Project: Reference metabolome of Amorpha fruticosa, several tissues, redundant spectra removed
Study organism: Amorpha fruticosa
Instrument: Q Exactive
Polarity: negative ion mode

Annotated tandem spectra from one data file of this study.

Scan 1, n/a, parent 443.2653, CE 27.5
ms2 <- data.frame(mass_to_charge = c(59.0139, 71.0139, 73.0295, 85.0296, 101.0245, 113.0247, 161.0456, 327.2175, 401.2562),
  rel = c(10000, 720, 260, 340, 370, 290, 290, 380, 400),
  ion = c("C2H3O2-", "C3H3O2-", NA, NA, NA, NA, NA, NA, "C21H37O7- (C2H2O lost)"))
Annotation: Composition C23H39O8-; not identified further.

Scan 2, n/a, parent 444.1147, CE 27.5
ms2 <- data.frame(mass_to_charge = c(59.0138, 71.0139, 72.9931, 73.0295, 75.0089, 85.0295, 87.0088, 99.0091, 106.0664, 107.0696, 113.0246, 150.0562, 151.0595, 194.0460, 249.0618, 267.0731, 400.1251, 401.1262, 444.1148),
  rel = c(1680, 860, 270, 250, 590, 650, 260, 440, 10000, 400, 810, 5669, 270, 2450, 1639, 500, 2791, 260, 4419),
  ion = c("C2H3O2-", "C3H3O2-", NA, NA, "C2H3O3-", "C4H5O2-", NA, "C4H3O3-", "C7H8N-", NA, "C5H5O3-", "C8H8NO2-", NA, "C9H8NO4-", "C9H13O8-", "C9H15O9-", "C17H22NO10- (CO2 lost)", NA, "C18H22NO12- precursor"))
Annotation: Ion C18H22NO12-, likely [M-H]- of C18H23NO12; structure open. Class: Organooxygen compounds.

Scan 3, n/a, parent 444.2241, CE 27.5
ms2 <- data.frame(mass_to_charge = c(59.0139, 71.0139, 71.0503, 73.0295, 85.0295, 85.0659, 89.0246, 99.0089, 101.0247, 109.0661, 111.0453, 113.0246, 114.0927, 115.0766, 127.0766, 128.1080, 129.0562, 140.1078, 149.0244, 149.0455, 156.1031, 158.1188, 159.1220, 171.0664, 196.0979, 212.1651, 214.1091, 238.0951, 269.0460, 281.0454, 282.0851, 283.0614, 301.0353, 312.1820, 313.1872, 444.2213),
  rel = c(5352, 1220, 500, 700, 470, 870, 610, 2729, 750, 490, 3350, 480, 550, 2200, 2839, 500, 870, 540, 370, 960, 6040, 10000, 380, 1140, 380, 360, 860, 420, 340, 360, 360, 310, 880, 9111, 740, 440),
  ion = c("C2H3O2-", "C3H3O2-", "C4H7O-", "C3H5O2-", "C4H5O2-", "C5H9O-", "C3H5O3-", "C4H3O3-", "C4H5O3-", "C7H9O-", "C6H7O2-", "C5H5O3-", "C6H12NO-", "C6H11O2-", "C7H11O2-", "C7H14NO-", "C6H9O3-", "C8H14NO-", NA, "C5H9O5-", "C8H14NO2-", "C8H16NO2-", NA, "C8H11O4-", NA, NA, "C10H16NO4-", NA, NA, NA, NA, NA, NA, "C16H26NO5-", NA, "C21H34NO9- precursor"))
Annotation: Ion C21H34NO9-, likely [M-H]- of C21H35NO9; structure open.

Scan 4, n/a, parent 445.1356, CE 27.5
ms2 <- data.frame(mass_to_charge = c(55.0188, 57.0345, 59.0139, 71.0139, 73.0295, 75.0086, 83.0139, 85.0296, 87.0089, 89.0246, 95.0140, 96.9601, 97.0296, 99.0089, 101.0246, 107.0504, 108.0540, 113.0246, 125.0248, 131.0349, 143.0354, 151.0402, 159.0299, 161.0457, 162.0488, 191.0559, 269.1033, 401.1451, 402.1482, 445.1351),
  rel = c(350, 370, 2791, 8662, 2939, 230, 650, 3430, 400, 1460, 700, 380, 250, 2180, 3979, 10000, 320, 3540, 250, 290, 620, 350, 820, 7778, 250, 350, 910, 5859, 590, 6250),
  ion = c(NA, NA, "C2H3O2-", "C3H3O2-", "C3H5O2-", NA, "C4H3O2-", "C4H5O2-", "C3H3O3-", "C3H5O3-", "C5H3O2-", NA, NA, "C4H3O3-", "C4H5O3-", "C7H7O-", NA, "C5H5O3-", NA, NA, "C6H7O4-", NA, "C6H7O5-", "C6H9O5-", NA, NA, "C13H17O6-", "C18H25O10- (CO2 lost)", NA, "C19H25O12- precursor"))
Annotation: Ion C19H25O12-, likely [M-H]- of C19H26O12; structure open. Class: Organooxygen compounds.

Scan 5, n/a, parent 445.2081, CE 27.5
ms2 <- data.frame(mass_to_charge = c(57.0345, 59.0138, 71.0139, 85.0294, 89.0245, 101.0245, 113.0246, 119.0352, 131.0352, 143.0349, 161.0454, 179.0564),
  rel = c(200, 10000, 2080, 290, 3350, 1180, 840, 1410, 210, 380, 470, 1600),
  ion = c(NA, "C2H3O2-", "C3H3O2-", NA, "C3H5O3-", "C4H5O3-", "C5H5O3-", "C4H7O4-", NA, NA, "C6H9O5-", "C6H11O6-"))
Annotation: Ion C21H33O10-, likely [M-H]- of C21H34O10; structure open. Class: Prenol lipids.
Structure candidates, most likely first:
CC(C=CC1(O)C(C)(C)CC(OC2OC(CO)C(O)C(O)C2O)CC1(C)O)=CC(=O)O as [M-H]- 0.05
CC(=O)C=CC=C1C(C)(C)CC(OC2OC(CO)C(O)C(O)C2O)CC1(C)O as [M+HCOO]- 0.04
CC(=CCC(COC1OC(CO)C(O)C(O)C1O)C(C)C(=O)O)CC1CC(C)C(=O)O1 as [M-H]- 0.03
something else 0.88
